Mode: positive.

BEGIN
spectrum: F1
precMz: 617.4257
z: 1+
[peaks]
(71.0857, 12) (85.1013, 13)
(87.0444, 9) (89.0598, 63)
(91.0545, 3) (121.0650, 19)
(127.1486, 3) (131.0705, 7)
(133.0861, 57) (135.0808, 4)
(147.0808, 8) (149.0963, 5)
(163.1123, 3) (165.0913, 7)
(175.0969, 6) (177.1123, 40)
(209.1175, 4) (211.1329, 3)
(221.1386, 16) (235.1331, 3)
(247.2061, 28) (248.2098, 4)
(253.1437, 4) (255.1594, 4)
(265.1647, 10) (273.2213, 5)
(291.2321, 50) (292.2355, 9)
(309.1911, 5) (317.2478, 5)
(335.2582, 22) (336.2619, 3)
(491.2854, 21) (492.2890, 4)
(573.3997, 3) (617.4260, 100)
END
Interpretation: Nonoxynol-9, CCCCCCCCCc1ccc(OCCOCCOCCOCCOCCOCCOCCOCCOCCO)cc1 or a close isomer (C33H60O10, [M+H]+). Likely class: Phenol ethers. Observed at 12.0 min.
Fragment ions: 71.0857 C5H11+ | 85.1013 C6H13+ | 87.0444 C4H7O2+ | 89.0598 C4H9O2+ | 91.0545 C7H7+ | 121.0650 C8H9O+ | 127.1486 C9H19+ | 131.0705 C6H11O3+ | 133.0861 C6H13O3+ | 135.0808 C9H11O+ | 147.0808 C10H11O+ | 149.0963 C10H13O+ | 163.1123 C11H15O+ | 165.0913 C10H13O2+ | 175.0969 C8H15O4+ | 177.1123 C8H17O4+ | 209.1175 C12H17O3+ | 211.1329 C12H19O3+ | 221.1386 C10H21O5+ | 235.1331 C14H19O3+ | 247.2061 C17H27O+ | 253.1437 C14H21O4+ | 255.1594 C14H23O4+ | 265.1647 C12H25O6+ | 273.2213 C19H29O+ | 291.2321 C19H31O2+ | 309.1911 C14H29O7+ | 317.2478 C21H33O2+ | 335.2582 C21H35O3+ | 491.2854 C24H43O10+ | 573.3997 C31H57O9+ (loss of C2H4O) | 617.4260 C33H61O10+ precursor
Candidates for C33H60O10 [M+H]+, with the chance of each: Nonoxynol-9, CCCCCCCCCc1ccc(OCCOCCOCCOCCOCCOCCOCCOCCOCCO)cc1, p=0.38 | CCC(C)CC(C)(CC)c1ccc(OCCOCCOCCOCCOCCOCCOCCOCCOCCO)cc1, p=0.13 | CCC(C)CCC(CC)c1ccc(OCCOCCOCCOCCOCCOCCOCCOCCOCCO)cc1, p=0.09 | CCCCCCC(C)(C)c1ccc(OCCOCCOCCOCCOCCOCCOCCOCCOCCO)cc1, p=0.06 | none of these, p=0.34

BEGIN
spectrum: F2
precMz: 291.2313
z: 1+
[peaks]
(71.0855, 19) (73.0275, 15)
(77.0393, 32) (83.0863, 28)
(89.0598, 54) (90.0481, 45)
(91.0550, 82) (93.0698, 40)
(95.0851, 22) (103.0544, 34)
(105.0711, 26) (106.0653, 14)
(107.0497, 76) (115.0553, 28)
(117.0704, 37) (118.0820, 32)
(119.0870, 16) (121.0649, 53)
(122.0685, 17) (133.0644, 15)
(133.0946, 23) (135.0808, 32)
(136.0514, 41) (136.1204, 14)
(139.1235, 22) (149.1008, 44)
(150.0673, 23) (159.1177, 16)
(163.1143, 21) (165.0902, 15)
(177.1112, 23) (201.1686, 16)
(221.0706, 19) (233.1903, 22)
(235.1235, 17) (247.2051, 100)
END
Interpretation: Composition C19H31O2+; not identified further. May be an in-source fragment. Observed at 12.1 min.
Fragment ions: 71.0855 C5H11+ | 77.0393 C6H5+ | 83.0863 C6H11+ | 91.0550 C7H7+ | 93.0698 C7H9+ | 95.0851 C7H11+ | 103.0544 C8H7+ | 107.0497 C7H7O+ | 117.0704 C9H9+ | 121.0649 C8H9O+ | 133.0644 C9H9O+ | 135.0808 C9H11O+ | 136.0514 C8H8O2+• | 150.0673 C9H10O2+• | 159.1177 C12H15+ | 165.0902 C10H13O2+ | 233.1903 C16H25O+ (loss of C3H6O) | 247.2051 C17H27O+ (loss of C2H4O)

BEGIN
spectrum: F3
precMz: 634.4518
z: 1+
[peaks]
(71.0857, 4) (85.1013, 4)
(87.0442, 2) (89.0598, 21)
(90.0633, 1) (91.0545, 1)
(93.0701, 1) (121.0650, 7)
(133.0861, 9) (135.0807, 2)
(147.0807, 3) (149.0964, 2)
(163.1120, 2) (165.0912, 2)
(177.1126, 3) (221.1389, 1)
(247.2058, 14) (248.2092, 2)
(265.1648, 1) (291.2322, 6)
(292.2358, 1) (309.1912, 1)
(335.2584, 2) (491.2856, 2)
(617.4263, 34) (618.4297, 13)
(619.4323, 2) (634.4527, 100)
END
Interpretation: Level 3: C33H60O10 | [M+NH4]+ | Nonoxynol-9 or isomer | CCCCCCCCCc1ccc(OCCOCCOCCOCCOCCOCCOCCOCCOCCO)cc1. Observed at 12.1 min.
Fragment ions: 71.0857 C5H11+ | 85.1013 C6H13+ | 87.0442 C4H7O2+ | 89.0598 C4H9O2+ | 91.0545 C7H7+ | 93.0701 C7H9+ | 121.0650 C8H9O+ | 133.0861 C6H13O3+ | 135.0807 C9H11O+ | 147.0807 C10H11O+ | 149.0964 C10H13O+ | 163.1120 C11H15O+ | 165.0912 C10H13O2+ | 177.1126 C8H17O4+ | 221.1389 C10H21O5+ | 247.2058 C17H27O+ | 291.2322 C19H31O2+ | 335.2584 C21H35O3+ | 491.2856 C24H43O10+ | 617.4263 C33H61O10+ (loss of NH3) | 634.4527 C33H64NO10+ precursor

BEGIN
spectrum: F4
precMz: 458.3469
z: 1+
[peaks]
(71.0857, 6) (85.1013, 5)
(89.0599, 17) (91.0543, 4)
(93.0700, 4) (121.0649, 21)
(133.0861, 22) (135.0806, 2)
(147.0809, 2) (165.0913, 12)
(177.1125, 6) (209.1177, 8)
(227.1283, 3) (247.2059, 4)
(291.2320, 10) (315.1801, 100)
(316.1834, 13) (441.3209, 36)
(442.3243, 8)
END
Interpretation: C25H48NO6+; most likely C25H44O6 as [M+NH4]+. No structure assigned. Observed at 12.2 min.
Fragment ions: 71.0857 C5H11+ | 85.1013 C6H13+ | 91.0543 C7H7+ | 93.0700 C7H9+ | 121.0649 C8H9O+ | 165.0913 C10H13O2+ | 209.1177 C12H17O3+ | 247.2059 C17H27O+ | 315.1801 C16H27O6+ | 441.3209 C25H45O6+ (loss of NH3)
Candidates for C25H44O6 [M+NH4]+, with the chance of each: CCCCCCC(C)(C)c1ccc(OCCOCCOCCOCCOCCO)cc1, p=0.50 | CCCCCCCCCc1ccc(OCCOCCOCCOCCOCCO)cc1, p=0.06 | CCC(C)CCC(CC)c1ccc(OCCOCCOCCOCCOCCO)cc1, p=0.04 | CCCCCC(C)(CC)c1ccc(OCCOCCOCCOCCOCCO)cc1, p=0.04 | none of these, p=0.36

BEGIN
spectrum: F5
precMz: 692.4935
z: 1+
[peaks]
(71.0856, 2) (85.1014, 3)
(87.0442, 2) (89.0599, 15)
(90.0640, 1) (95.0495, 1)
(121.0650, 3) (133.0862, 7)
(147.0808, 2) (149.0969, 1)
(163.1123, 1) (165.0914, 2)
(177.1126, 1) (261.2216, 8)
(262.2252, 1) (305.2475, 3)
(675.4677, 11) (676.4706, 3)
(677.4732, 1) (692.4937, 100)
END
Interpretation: C36H70NO11+; most likely C36H66O11 as [M+NH4]+. No structure assigned. Observed at 12.4 min.
Fragment ions: 71.0856 C5H11+ | 85.1014 C6H13+ | 87.0442 C4H7O2+ | 89.0599 C4H9O2+ | 121.0650 C8H9O+ | 133.0862 C6H13O3+ | 147.0808 C10H11O+ | 165.0914 C10H13O2+ | 177.1126 C8H17O4+ | 261.2216 C18H29O+ | 305.2475 C20H33O2+ | 675.4677 C36H67O11+ (loss of NH3) | 692.4937 C36H70NO11+ precursor
Candidates for C36H66O11 [M+NH4]+, with the chance of each: CCCCCCCCCCc1ccc(OCCOCCOCCOCCOCCOCCOCCOCCOCCOCCO)cc1 (in silico), p=0.11 | CCCCCCCCCCc1ccccc1OCCOCCOCCOCCOCCOCCOCCOCCOCCOCCO, p=0.03 | none of these, p=0.86

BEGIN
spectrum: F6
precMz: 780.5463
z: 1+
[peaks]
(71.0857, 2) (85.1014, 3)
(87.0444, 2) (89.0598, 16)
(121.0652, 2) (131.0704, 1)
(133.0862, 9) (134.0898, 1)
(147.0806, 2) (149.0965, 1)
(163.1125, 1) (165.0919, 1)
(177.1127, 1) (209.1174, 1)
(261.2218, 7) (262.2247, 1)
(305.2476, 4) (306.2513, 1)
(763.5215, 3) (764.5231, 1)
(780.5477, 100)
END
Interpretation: C40H78NO13+; most likely C40H74O13 as [M+NH4]+. No structure assigned. Observed at 12.4 min.
Fragment ions: 71.0857 C5H11+ | 85.1014 C6H13+ | 87.0444 C4H7O2+ | 89.0598 C4H9O2+ | 121.0652 C8H9O+ | 133.0862 C6H13O3+ | 147.0806 C10H11O+ | 149.0965 C10H13O+ | 165.0919 C10H13O2+ | 177.1127 C8H17O4+ | 261.2218 C18H29O+ | 305.2476 C20H33O2+ | 763.5215 C40H75O13+ (loss of NH3) | 780.5477 C40H78NO13+ precursor
Candidates for C40H74O13 [M+NH4]+, with the chance of each: CCCCCCCCCCc1ccc(OCCOCCOCCOCCOCCOCCOCCOCCOCCOCCOCCOCCO)cc1 (in silico), p=0.13 | none of these, p=0.87

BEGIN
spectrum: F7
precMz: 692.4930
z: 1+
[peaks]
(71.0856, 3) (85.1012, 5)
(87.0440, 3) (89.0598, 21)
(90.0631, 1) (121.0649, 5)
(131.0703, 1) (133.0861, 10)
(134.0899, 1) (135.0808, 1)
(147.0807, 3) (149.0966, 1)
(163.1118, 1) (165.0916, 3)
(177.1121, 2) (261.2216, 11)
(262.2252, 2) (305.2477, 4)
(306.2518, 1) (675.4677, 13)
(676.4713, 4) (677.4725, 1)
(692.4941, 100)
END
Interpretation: C36H70NO11+; most likely C36H66O11 as [M+NH4]+. No structure assigned. Observed at 12.4 min.
Fragment ions: 71.0856 C5H11+ | 85.1012 C6H13+ | 87.0440 C4H7O2+ | 89.0598 C4H9O2+ | 121.0649 C8H9O+ | 133.0861 C6H13O3+ | 147.0807 C10H11O+ | 165.0916 C10H13O2+ | 177.1121 C8H17O4+ | 261.2216 C18H29O+ | 305.2477 C20H33O2+ | 675.4677 C36H67O11+ (loss of NH3) | 692.4941 C36H70NO11+ precursor
Candidates for C36H66O11 [M+NH4]+, with the chance of each: CCCCCCCCCCc1ccc(OCCOCCOCCOCCOCCOCCOCCOCCOCCOCCO)cc1 (in silico), p=0.11 | CCCCCCCCCCc1ccccc1OCCOCCOCCOCCOCCOCCOCCOCCOCCOCCO, p=0.03 | none of these, p=0.86

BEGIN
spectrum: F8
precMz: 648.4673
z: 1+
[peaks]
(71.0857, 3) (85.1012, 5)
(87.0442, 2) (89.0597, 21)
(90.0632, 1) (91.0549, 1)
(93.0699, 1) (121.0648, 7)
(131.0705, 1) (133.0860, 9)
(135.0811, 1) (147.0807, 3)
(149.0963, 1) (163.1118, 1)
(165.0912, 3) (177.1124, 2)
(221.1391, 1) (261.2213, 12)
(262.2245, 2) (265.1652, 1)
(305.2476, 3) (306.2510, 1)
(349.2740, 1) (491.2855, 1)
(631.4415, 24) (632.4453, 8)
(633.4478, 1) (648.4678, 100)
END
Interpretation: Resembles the [M+NH4]+ spectrum of Nonoxynol-9 (CCCCCCCCCc1ccc(OCCOCCOCCOCCOCCOCCOCCOCCOCCO)cc1, m/z 634.4525); the precursor differs by +CH2. Likely C34H62O10, observed as [M+NH4]+. The scaffold is a hypothesis. Observed at 12.4 min.
Fragment ions: 71.0857 C5H11+ | 85.1012 C6H13+ | 87.0442 C4H7O2+ | 91.0549 C7H7+ | 93.0699 C7H9+ | 121.0648 C8H9O+ | 131.0705 C6H11O3+ | 135.0811 C9H11O+ | 147.0807 C10H11O+ | 149.0963 C10H13O+ | 163.1118 C11H15O+ | 165.0912 C10H13O2+ | 261.2213 C18H29O+ | 305.2476 C20H33O2+ | 349.2740 C22H37O3+ | 491.2855 C24H43O10+ | 631.4415 C34H63O10+ (loss of NH3) | 648.4678 C34H66NO10+ precursor

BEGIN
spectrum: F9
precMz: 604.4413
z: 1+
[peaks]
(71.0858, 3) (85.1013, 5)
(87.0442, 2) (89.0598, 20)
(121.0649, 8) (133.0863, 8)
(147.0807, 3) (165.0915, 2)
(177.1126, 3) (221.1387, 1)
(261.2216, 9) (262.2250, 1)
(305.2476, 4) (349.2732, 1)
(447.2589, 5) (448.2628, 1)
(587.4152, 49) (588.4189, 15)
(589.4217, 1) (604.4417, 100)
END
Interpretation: C32H62NO9+; most likely C32H58O9 as [M+NH4]+. No structure assigned. Observed at 12.4 min.
Fragment ions: 71.0858 C5H11+ | 85.1013 C6H13+ | 121.0649 C8H9O+ | 147.0807 C10H11O+ | 165.0915 C10H13O2+ | 261.2216 C18H29O+ | 305.2476 C20H33O2+ | 447.2589 C22H39O9+ | 587.4152 C32H59O9+ (loss of NH3) | 604.4417 C32H62NO9+ precursor
Candidates for C32H58O9 [M+NH4]+, with the chance of each: CCCCCCCCCCc1ccc(OCCOCCOCCOCCOCCOCCOCCOCCO)cc1 (in silico), p=0.10 | none of these, p=0.90

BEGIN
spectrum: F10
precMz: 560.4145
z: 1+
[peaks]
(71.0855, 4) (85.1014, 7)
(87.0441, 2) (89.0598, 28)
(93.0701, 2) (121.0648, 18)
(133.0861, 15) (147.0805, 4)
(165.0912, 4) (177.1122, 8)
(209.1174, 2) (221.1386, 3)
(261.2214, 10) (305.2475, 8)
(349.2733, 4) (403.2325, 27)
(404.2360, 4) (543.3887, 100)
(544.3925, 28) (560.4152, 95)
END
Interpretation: C30H58NO8+; most likely C30H54O8 as [M+NH4]+. No structure assigned. Observed at 12.4 min.
Fragment ions: 85.1014 C6H13+ | 121.0648 C8H9O+ | 261.2214 C18H29O+ | 305.2475 C20H33O2+ | 403.2325 C20H35O8+ | 543.3887 C30H55O8+ (loss of NH3) | 560.4152 C30H58NO8+ precursor

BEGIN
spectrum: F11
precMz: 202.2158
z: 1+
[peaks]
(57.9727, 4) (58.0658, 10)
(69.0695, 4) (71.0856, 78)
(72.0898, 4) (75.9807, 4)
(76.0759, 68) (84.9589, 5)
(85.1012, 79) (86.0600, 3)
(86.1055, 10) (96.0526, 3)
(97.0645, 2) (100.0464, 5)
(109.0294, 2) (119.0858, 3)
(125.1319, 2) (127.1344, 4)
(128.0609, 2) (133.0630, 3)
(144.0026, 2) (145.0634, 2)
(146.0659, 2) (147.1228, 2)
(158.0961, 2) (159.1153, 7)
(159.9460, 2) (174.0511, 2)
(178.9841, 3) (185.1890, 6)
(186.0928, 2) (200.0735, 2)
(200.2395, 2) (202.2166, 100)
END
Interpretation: C12H28NO+; most likely C12H27NO as [M+H]+. No structure assigned. Observed at 12.4 min.
Fragment ions: 58.0658 C3H8N+ | 69.0695 C5H9+ | 71.0856 C5H11+ | 76.0759 C3H10NO+ | 85.1012 C6H13+ | 202.2166 C12H28NO+ precursor

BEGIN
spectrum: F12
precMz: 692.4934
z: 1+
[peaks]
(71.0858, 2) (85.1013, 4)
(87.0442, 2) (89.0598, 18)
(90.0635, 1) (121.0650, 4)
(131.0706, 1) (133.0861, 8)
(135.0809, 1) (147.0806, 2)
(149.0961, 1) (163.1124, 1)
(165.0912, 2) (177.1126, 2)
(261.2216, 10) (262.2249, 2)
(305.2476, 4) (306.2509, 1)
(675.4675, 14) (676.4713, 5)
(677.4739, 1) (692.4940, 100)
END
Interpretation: C36H70NO11+; most likely C36H66O11 as [M+NH4]+. No structure assigned. Observed at 12.4 min.
Fragment ions: 71.0858 C5H11+ | 85.1013 C6H13+ | 87.0442 C4H7O2+ | 89.0598 C4H9O2+ | 121.0650 C8H9O+ | 133.0861 C6H13O3+ | 147.0806 C10H11O+ | 163.1124 C11H15O+ | 165.0912 C10H13O2+ | 177.1126 C8H17O4+ | 261.2216 C18H29O+ | 305.2476 C20H33O2+ | 675.4675 C36H67O11+ (loss of NH3) | 692.4940 C36H70NO11+ precursor
Candidates for C36H66O11 [M+NH4]+, with the chance of each: CCCCCCCCCCc1ccc(OCCOCCOCCOCCOCCOCCOCCOCCOCCOCCO)cc1 (in silico), p=0.11 | CCCCCCCCCCc1ccccc1OCCOCCOCCOCCOCCOCCOCCOCCOCCOCCO, p=0.07 | none of these, p=0.82

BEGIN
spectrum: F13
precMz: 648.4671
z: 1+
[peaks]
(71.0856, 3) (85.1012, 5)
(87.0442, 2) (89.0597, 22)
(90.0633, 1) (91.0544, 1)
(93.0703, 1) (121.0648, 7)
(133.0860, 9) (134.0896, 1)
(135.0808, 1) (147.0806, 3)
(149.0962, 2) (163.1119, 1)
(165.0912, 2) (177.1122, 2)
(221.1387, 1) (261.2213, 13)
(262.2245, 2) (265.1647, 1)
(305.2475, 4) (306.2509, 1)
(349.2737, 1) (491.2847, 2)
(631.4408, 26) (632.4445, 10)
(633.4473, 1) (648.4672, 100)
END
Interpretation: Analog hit: Nonoxynol-9 | CCCCCCCCCc1ccc(OCCOCCOCCOCCOCCOCCOCCOCCOCCO)cc1 | [M+NH4]+ | delta +14.0157 | +CH2. So [M+NH4]+ of C34H62O10. The link is tentative. Observed at 12.5 min.
Fragment ions: 71.0856 C5H11+ | 85.1012 C6H13+ | 87.0442 C4H7O2+ | 91.0544 C7H7+ | 93.0703 C7H9+ | 121.0648 C8H9O+ | 135.0808 C9H11O+ | 147.0806 C10H11O+ | 149.0962 C10H13O+ | 163.1119 C11H15O+ | 165.0912 C10H13O2+ | 261.2213 C18H29O+ | 305.2475 C20H33O2+ | 349.2737 C22H37O3+ | 491.2847 C24H43O10+ | 631.4408 C34H63O10+ (loss of NH3) | 648.4672 C34H66NO10+ precursor

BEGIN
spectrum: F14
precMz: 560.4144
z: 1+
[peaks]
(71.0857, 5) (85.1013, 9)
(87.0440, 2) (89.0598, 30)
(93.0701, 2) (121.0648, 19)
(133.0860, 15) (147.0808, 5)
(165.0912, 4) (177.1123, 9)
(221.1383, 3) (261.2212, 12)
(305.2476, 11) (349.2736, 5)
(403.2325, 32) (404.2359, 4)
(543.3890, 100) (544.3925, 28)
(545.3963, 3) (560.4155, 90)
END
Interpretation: C30H58NO8+; most likely C30H54O8 as [M+NH4]+. No structure assigned. Observed at 12.5 min.
Fragment ions: 71.0857 C5H11+ | 85.1013 C6H13+ | 121.0648 C8H9O+ | 147.0808 C10H11O+ | 261.2212 C18H29O+ | 305.2476 C20H33O2+ | 403.2325 C20H35O8+ | 543.3890 C30H55O8+ (loss of NH3) | 560.4155 C30H58NO8+ precursor

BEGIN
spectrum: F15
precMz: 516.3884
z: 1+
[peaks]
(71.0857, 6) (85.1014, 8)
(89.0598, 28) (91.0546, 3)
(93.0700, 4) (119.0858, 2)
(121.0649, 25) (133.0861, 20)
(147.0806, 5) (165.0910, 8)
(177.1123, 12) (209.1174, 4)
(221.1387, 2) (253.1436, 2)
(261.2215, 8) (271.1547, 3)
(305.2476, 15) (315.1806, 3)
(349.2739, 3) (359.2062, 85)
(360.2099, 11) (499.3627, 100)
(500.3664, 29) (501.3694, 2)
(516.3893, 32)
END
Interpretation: C28H54NO7+; most likely C28H50O7 as [M+NH4]+. No structure assigned. Observed at 12.5 min.
Fragment ions: 71.0857 C5H11+ | 85.1014 C6H13+ | 93.0700 C7H9+ | 121.0649 C8H9O+ | 147.0806 C10H11O+ | 165.0910 C10H13O2+ | 209.1174 C12H17O3+ | 261.2215 C18H29O+ | 359.2062 C18H31O7+ | 499.3627 C28H51O7+ (loss of NH3) | 516.3893 C28H54NO7+ precursor
Candidates for C28H50O7 [M+NH4]+, with the chance of each: CCCCCCCCCCc1ccc(OCCOCCOCCOCCOCCOCCO)cc1, p=0.20 | none of these, p=0.80

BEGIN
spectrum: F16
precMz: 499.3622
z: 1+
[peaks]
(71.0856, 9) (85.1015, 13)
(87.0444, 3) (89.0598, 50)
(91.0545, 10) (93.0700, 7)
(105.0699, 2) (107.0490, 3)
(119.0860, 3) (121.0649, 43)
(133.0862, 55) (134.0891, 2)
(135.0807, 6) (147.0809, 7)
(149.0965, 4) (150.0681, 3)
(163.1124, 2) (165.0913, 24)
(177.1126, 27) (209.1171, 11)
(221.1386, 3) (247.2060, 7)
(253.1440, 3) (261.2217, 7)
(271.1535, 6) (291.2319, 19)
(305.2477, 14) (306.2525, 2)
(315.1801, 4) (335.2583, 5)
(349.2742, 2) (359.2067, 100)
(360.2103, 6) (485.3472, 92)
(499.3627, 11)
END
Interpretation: C28H51O7+; most likely C28H50O7 as [M+H]+. No structure assigned. Observed at 12.5 min.
Fragment ions: 71.0856 C5H11+ | 85.1015 C6H13+ | 91.0545 C7H7+ | 93.0700 C7H9+ | 121.0649 C8H9O+ | 135.0807 C9H11O+ | 147.0809 C10H11O+ | 165.0913 C10H13O2+ | 209.1171 C12H17O3+ | 247.2060 C17H27O+ | 261.2217 C18H29O+ | 271.1535 C14H23O5+ | 291.2319 C19H31O2+ | 305.2477 C20H33O2+ | 335.2583 C21H35O3+ | 359.2067 C18H31O7+ | 485.3472 C27H49O7+ (loss of CH2) | 499.3627 C28H51O7+ precursor
Candidates for C28H50O7 [M+H]+, with the chance of each: CCCCCCCCCCc1ccc(OCCOCCOCCOCCOCCOCCO)cc1, p=0.43 | none of these, p=0.57

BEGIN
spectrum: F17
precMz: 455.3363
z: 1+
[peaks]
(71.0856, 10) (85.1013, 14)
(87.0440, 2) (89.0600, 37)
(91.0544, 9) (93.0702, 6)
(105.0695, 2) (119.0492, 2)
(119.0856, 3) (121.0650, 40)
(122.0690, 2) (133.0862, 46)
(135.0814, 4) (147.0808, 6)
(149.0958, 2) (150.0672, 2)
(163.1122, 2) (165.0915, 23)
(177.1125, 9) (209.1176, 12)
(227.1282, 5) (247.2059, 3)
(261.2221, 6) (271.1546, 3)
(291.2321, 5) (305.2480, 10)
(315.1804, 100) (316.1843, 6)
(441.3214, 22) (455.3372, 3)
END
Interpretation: C26H47O6+; most likely C26H46O6 as [M+H]+. No structure assigned. Observed at 12.5 min.
Fragment ions: 71.0856 C5H11+ | 85.1013 C6H13+ | 91.0544 C7H7+ | 93.0702 C7H9+ | 121.0650 C8H9O+ | 135.0814 C9H11O+ | 147.0808 C10H11O+ | 165.0915 C10H13O2+ | 209.1176 C12H17O3+ | 227.1282 C12H19O4+ | 261.2221 C18H29O+ | 291.2321 C19H31O2+ | 305.2480 C20H33O2+ | 315.1804 C16H27O6+ | 441.3214 C25H45O6+ (loss of CH2) | 455.3372 C26H47O6+ precursor

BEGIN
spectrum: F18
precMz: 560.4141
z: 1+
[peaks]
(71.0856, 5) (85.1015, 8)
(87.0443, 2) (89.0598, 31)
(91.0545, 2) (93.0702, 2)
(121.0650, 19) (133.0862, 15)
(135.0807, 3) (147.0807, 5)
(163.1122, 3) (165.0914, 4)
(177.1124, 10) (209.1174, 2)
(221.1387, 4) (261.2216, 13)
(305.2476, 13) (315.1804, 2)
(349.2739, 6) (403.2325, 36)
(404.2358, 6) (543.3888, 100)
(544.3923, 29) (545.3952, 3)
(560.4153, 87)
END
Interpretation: C30H58NO8+; most likely C30H54O8 as [M+NH4]+. No structure assigned. Observed at 12.5 min.
Fragment ions: 71.0856 C5H11+ | 85.1015 C6H13+ | 121.0650 C8H9O+ | 147.0807 C10H11O+ | 165.0914 C10H13O2+ | 261.2216 C18H29O+ | 305.2476 C20H33O2+ | 403.2325 C20H35O8+ | 543.3888 C30H55O8+ (loss of NH3) | 560.4153 C30H58NO8+ precursor

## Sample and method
Source: Penicillium chrysogenum
Acquired on: impact II
Preparation in this study: Fungal extracts analyzed on a Bruker Impact II QTOF mass spectrometer.
Material: fungal extract
Data set: Set of Amazonian fungal strains part 3
Repository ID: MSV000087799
